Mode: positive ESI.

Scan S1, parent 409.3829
strong (>30%): 409.3838 [C30H49+ precursor]
medium (5-30%): 69.0707 [C5H9+] 81.0706 [C6H9+] 95.0860 [C7H11+] 107.0861 [C8H11+] 109.1016 [C8H13+] 119.0861 [C9H11+] 121.1014 [C9H13+] 123.1171 [C9H15+] 135.1170 [C10H15+] 137.1325 [C10H17+] 149.1329 [C11H17+] 159.1174 [C12H15+] 161.1326 [C12H17+] 163.1483 [C12H19+] 177.1640 [C13H21+] 189.1640 [C14H21+] 191.1798 [C14H23+] 203.1800 [C15H23+] 215.1791 217.1952 [C16H25+] 229.1956 [C17H25+]
-> Ion formula C30H49+; adduct and structure open. tR 938 s.

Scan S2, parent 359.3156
strong (>30%): 57.0708 [C4H9+] 71.0863 [C5H11+] 85.1019 [C6H13+] 95.0861 [C7H11+] 341.3044
medium (5-30%): 51.9070 67.0550 [C5H7+] 81.0703 [C6H9+] 83.0860 [C6H11+] 97.1014 [C7H13+] 109.1014 [C8H13+] 111.1170 [C8H15+] 123.1169 [C9H15+] 137.1322 [C10H17+] 174.8356 221.1358 230.2454 249.2586 [C18H33+] 267.2673 285.2784
-> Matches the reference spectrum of MG 18:0: C21H42O4, ion [M+H]+. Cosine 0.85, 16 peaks. tR 1276 s.

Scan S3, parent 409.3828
strong (>30%): 409.3834 [C30H49+ precursor]
medium (5-30%): 69.0707 [C5H9+] 81.0708 [C6H9+] 83.0864 [C6H11+] 95.0861 [C7H11+] 107.0861 [C8H11+] 109.1016 [C8H13+] 111.1174 [C8H15+] 119.0856 [C9H11+] 121.1016 [C9H13+] 123.1172 [C9H15+] 135.1169 [C10H15+] 137.1326 [C10H17+] 147.1172 [C11H15+] 149.1320 161.1327 [C12H17+] 175.1484 [C13H19+] 177.1639 [C13H21+] 189.1641 [C14H21+] 191.1802 [C14H23+] 217.1945 229.1942
-> Ion formula C30H49+; adduct and structure open. tR 1052 s.

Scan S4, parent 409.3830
strong (>30%): 409.3839 [C30H49+ precursor]
medium (5-30%): 69.0707 [C5H9+] 81.0706 [C6H9+] 95.0859 [C7H11+] 107.0859 [C8H11+] 109.1014 [C8H13+] 121.1013 [C9H13+] 123.1167 [C9H15+] 135.1169 [C10H15+] 137.1327 [C10H17+] 149.1326 [C11H17+] 161.1325 [C12H17+] 163.1485 [C12H19+] 175.1483 [C13H19+] 177.1642 [C13H21+] 189.1637 [C14H21+] 203.1797 [C15H23+] 217.1951 [C16H25+] 231.2115 [C17H27+] 271.2419 285.2587 [C21H33+] 327.3018
-> Ion formula C30H49+; adduct and structure open. tR 953 s.

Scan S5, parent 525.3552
strong (>30%): 98.9846 [H4O4P+] 173.0210 [C3H10O6P+]
medium (5-30%): 57.0707 [C4H9+] 69.0707 [C5H9+] 71.0863 [C5H11+] 81.0707 [C6H9+] 83.0863 [C6H11+] 85.1016 [C6H13+] 97.1017 [C7H13+] 111.1172 [C8H15+] 125.1326 [C9H17+] 155.0103 [C3H8O5P+] 247.0574 525.3542 [C26H54O8P+ precursor]
weak (<5%): 55.0552 [C4H7+] 95.0858 [C7H11+]
-> Ion formula C26H54O8P+; adduct and structure open. tR 1352 s.

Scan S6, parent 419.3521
strong (>30%): 107.0496 [C7H7O+] 149.0598 [C9H9O2+]
medium (5-30%): 57.0708 [C4H9+] 71.0864 [C5H11+] 85.1019 [C6H13+] 149.0232 167.0707 [C9H11O3+]
-> Ion formula C27H47O3+; adduct and structure open. tR 1357 s.

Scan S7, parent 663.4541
strong (>30%): 495.2663 [C30H40O4P+] 551.3284 607.3917 [C38H56O4P+ (loss of C4H8)] 663.4524 [C42H64O4P+ precursor]
medium (5-30%): 439.2030
weak (<5%): 551.4137
-> C42H63O4P, seen as [M+H]+. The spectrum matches Tris(2,4-di-tert-butylphenyl)phosphate, CC(C)(C)c1cc(C(C)(C)C)ccc1OP(=O)(Oc1ccc(C(C)(C)C)cc1C(C)(C)C)Oc1ccc(C(C)(C)C)cc1C(C)(C)C (MSI level 2). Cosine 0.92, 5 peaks. tR 1148 s.

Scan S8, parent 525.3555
strong (>30%): 98.9846 [H4O4P+] 173.0210 [C3H10O6P+] 247.0571
medium (5-30%): 57.0707 [C4H9+] 71.0864 [C5H11+] 83.0861 [C6H11+] 125.1329 [C9H17+] 155.0104 [C3H8O5P+] 197.2489 228.9788 423.3623 [C23H52O4P+] 493.9824 525.3557 [C26H54O8P+ precursor]
weak (<5%): 97.1017 [C7H13+] 111.1176 [C8H15+] 184.8432 197.0364 [C9H10O3P+] 339.6684 483.5732
-> Ion C26H54O8P+, likely [M+H]+ of C26H53O8P; structure open. tR 1361 s.

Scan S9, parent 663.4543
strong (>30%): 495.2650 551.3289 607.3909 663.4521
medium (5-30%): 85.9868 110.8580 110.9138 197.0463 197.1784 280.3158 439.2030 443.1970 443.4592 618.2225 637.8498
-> Unassigned. tR 1057 s.

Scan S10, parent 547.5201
strong (>30%): 210.1856 [C13H24NO+] 227.2120 [C13H27N2O+] 547.5204 [C35H67N2O2+ precursor]
medium (5-30%): 197.1298 [C10H17N2O2+] 358.6991 443.8506 530.4960 [C35H64NO2+ (loss of NH3)]
-> The ion is best explained as C35H67N2O2+. tR 859 s.

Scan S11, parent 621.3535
strong (>30%): 169.0260 [C4H10O5P+] 248.9924 [C4H11O8P2+]
medium (5-30%): 57.0708 [C4H9+] 71.0863 [C5H11+] 85.1017 [C6H13+] 98.9848 [H4O4P+] 99.1171 [C7H15+] 113.0002 [CH6O4P+] 155.0103 [C3H8O5P+] 173.0210 [C3H10O6P+] 187.0361 234.9763 435.3214 585.3320 [C27H55O9P2+ (loss of 2 H2O)] 589.3276 [C26H55O10P2+ (loss of CH4O)] 603.3409 621.3508 [C27H59O11P2+ precursor]
weak (<5%): 197.0015 [C8H6O4P+] 267.0021 323.6730 396.3631 453.3330
-> Ion C27H59O11P2+, likely [M+H]+ of C27H58O11P2; structure open. tR 1250 s.

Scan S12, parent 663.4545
strong (>30%): 495.2653 551.3280 607.3923 [C38H56O4P+ (loss of C4H8)] 663.4517 [C42H64O4P+ precursor]
medium (5-30%): 57.0708 439.2029
weak (<5%): 383.1418 [C22H24O4P+]
-> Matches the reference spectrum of Tris(2,4-di-tert-butylphenyl)phosphate. Formula C42H63O4P, ion [M+H]+, structure CC(C)(C)c1ccc(OP(=O)(Oc2ccc(C(C)(C)C)cc2C(C)(C)C)Oc2ccc(C(C)(C)C)cc2C(C)(C)C)c(C(C)(C)C)c1. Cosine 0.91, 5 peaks. tR 1224 s.

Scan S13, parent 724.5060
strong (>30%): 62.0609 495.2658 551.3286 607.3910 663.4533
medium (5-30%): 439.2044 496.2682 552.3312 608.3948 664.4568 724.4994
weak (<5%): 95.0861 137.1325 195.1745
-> No annotation. tR 1094 s.

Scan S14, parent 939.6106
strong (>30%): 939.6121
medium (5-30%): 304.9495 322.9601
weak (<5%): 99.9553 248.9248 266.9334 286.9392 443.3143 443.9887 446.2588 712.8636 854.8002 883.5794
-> No confident match or formula. tR 1327 s.

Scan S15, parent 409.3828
strong (>30%): 409.3834 [C30H49+ precursor]
medium (5-30%): 69.0706 [C5H9+] 81.0705 [C6H9+] 83.0862 [C6H11+] 95.0859 [C7H11+] 107.0861 [C8H11+] 109.1016 [C8H13+] 121.1014 [C9H13+] 123.1171 [C9H15+] 135.1166 [C10H15+] 137.1328 [C10H17+] 147.1166 [C11H15+] 149.1324 [C11H17+] 163.1485 [C12H19+] 177.1639 [C13H21+] 191.1794 [C14H23+] 203.1795 [C15H23+] 217.1963 [C16H25+] 327.3053 [C24H39+ (loss of C6H10)]
weak (<5%): 133.1011 [C10H13+] 189.1648 [C14H21+] 257.2254
-> Ion formula C30H49+; adduct and structure open. tR 976 s.

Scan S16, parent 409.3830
strong (>30%): 409.3844 [C30H49+ precursor]
medium (5-30%): 69.0706 [C5H9+] 81.0704 [C6H9+] 95.0859 [C7H11+] 107.0860 [C8H11+] 109.1015 [C8H13+] 121.1014 [C9H13+] 123.1166 [C9H15+] 135.1168 [C10H15+] 137.1326 [C10H17+] 149.1322 [C11H17+] 161.1330 [C12H17+] 163.1485 [C12H19+] 175.1472 177.1634 191.1798 [C14H23+] 203.1792 217.1949 229.1963 [C17H25+] 231.2103 259.2414 299.2725
-> Ion formula C30H49+; adduct and structure open. tR 1059 s.

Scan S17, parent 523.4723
strong (>30%): 523.4719 [C33H63O4+ precursor]
medium (5-30%): 57.0707 [C4H9+] 71.0863 [C5H11+] 81.0705 [C6H9+] 83.0859 [C6H11+] 85.1015 [C6H13+] 95.0857 [C7H11+] 109.1014 [C8H13+] 239.2366
weak (<5%): 69.0706 [C5H9+] 70.9288 86.8909 97.1016 [C7H13+] 99.0616 123.1166 [C9H15+] 131.9275 132.0389 196.8789 211.2058 [C14H27O+] 247.0567 325.7061 443.7283
-> Ion C33H63O4+, likely [M+H-H2O]+ of C33H64O5; structure open. tR 1274 s.

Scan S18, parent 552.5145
strong (>30%): 81.0706 [C6H9+] 95.0860 [C7H11+] 107.0860 [C8H11+] 109.1016 [C8H13+] 121.1014 [C9H13+] 123.1169 [C9H15+] 135.1168 [C10H15+] 149.1325 [C11H17+] 163.1483 [C12H19+]
medium (5-30%): 69.0708 [C5H9+] 83.0861 [C6H11+] 93.0705 [C7H9+] 119.0857 [C9H11+] 133.1011 [C10H13+] 137.1326 [C10H17+] 147.1167 [C11H15+] 161.1326 [C12H17+] 177.1640 [C13H21+] 189.1640 [C14H21+] 191.1790 203.1793 [C15H23+] 552.5106 [C38H66NO+ precursor]
-> Ion formula C38H66NO+; adduct and structure open. tR 1359 s.

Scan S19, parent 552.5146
strong (>30%): 81.0705 [C6H9+] 95.0860 [C7H11+] 107.0860 [C8H11+] 109.1016 [C8H13+] 121.1014 [C9H13+] 123.1171 [C9H15+] 135.1169 [C10H15+] 137.1324 [C10H17+] 149.1326 [C11H17+] 163.1483 [C12H19+]
medium (5-30%): 69.0708 [C5H9+] 93.0704 [C7H9+] 119.0857 [C9H11+] 147.1169 [C11H15+] 161.1329 [C12H17+] 175.1478 177.1640 [C13H21+] 189.1641 [C14H21+] 191.1789 203.1799 [C15H23+] 231.2111 [C17H27+] 552.5089
-> Ion formula C38H66NO+; adduct and structure open. tR 1375 s.

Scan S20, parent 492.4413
strong (>30%): 107.0494 [C7H7O+] 149.0597 [C9H9O2+] 167.0701 [C9H11O3+] 419.3513
medium (5-30%): 57.0708 [C4H9+] 163.1115 [C11H15O+] 197.1288 264.8520 325.9492 393.1776
weak (<5%): 54.0101 58.9245
-> Ion formula C31H58NO3+; adduct and structure open. This ion alone may not settle the call. tR 1144 s.

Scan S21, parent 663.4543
strong (>30%): 495.2661 551.3293 [C34H48O4P+] 607.3914 663.4525 [C42H64O4P+ precursor]
medium (5-30%): 57.0707 383.1421 [C22H24O4P+] 439.2027
weak (<5%): 131.9716 249.2950 639.0304
-> Neutral formula C42H63O4P ([M+H]+); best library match Tris(2,4-di-tert-butylphenyl)phosphate, SMILES CC(C)(C)c1ccc(OP(=O)(Oc2ccc(C(C)(C)C)cc2C(C)(C)C)Oc2ccc(C(C)(C)C)cc2C(C)(C)C)c(C(C)(C)C)c1. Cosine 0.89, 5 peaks. tR 1255 s.

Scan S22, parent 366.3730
strong (>30%): 366.3730 [C24H48NO+ precursor]
medium (5-30%): 57.0707 [C4H9+] 69.0705 [C5H9+] 71.0862 [C5H11+] 81.0704 [C6H9+] 83.0861 [C6H11+] 85.1017 [C6H13+] 95.0860 [C7H11+] 97.1017 [C7H13+] 109.1014 [C8H13+] 111.1171 [C8H15+] 121.1014 [C9H13+] 123.1171 [C9H15+] 128.1070 [C7H14NO+] 135.1171 [C10H15+] 149.1320 163.1484 [C12H19+] 331.3336 349.3470 [C24H45O+ (loss of NH3)]
weak (<5%): 131.9456 151.1476 347.9065
-> Ion C24H48NO+, likely [M+H]+ of C24H47NO; structure open. tR 973 s.

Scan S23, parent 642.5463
strong (>30%): 69.0707 [C5H9+] 81.0705 [C6H9+] 95.0862 [C7H11+] 109.1016 [C8H13+] 121.1014 [C9H13+] 123.1172 [C9H15+] 135.1169 [C10H15+] 149.1328 [C11H17+]
medium (5-30%): 93.0703 [C7H9+] 105.0700 [C8H9+] 107.0859 [C8H11+] 119.0860 [C9H11+] 133.1013 [C10H13+] 137.1327 [C10H17+] 147.1167 [C11H15+] 151.1119 [C10H15O+] 159.1167 [C12H15+] 161.1322 [C12H17+] 163.1482 [C12H19+] 175.1487 [C13H19+] 177.1638 [C13H21+] 189.1638 [C14H21+]
-> Ion C41H72NO4+, likely [M+NH4]+ of C41H68O4; structure open. Likely class: Prenol lipids. tR 1077 s.

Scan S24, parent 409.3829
strong (>30%): 409.3848 [C30H49+ precursor]
medium (5-30%): 81.0707 [C6H9+] 95.0859 [C7H11+] 107.0855 [C8H11+] 109.1014 [C8H13+] 110.8702 121.1016 [C9H13+] 123.1167 [C9H15+] 137.1328 [C10H17+] 149.1326 [C11H17+] 163.1485 [C12H19+] 175.1483 [C13H19+] 189.1632 191.1792 [C14H23+] 195.2253 197.1408 203.1790 215.1806 [C16H23+] 229.1926 283.2416 313.2896 [C23H37+ (loss of C7H12)] 341.2673
-> Ion formula C30H49+; adduct and structure open. tR 1101 s.

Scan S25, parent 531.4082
strong (>30%): 105.0009 [C3H5O2S+]
medium (5-30%): 57.0708 71.0863 [C5H11+] 73.0292 [C3H5O2+] 83.0862 [C6H11+] 85.1018 [C6H13+] 97.1017 [C7H13+] 111.1171 [C8H15+] 123.0112 [C3H7O3S+] 273.1880 291.1992 [C15H31O3S+] 345.2096 [C18H33O4S+] 531.4077 [C30H59O5S+ precursor]
weak (<5%): 69.0706
-> Level 3: C30H58O5S | [M+H]+ | CCCCCCCCCCCCOC(=O)CCSCCC(=O)OCCCCCCC(O)CCCCC or isomer The spectrum does not place double bonds or branches. tR 959 s.

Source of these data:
Sample origin: Natronolimnobius baerhuensis
MS platform: Q Exactive
Sample: strain: JCM 12253; material: archaeal cells, intact polar lipids
Title: Lipidome of archaea From Hypersaline Lakes1
Keywords: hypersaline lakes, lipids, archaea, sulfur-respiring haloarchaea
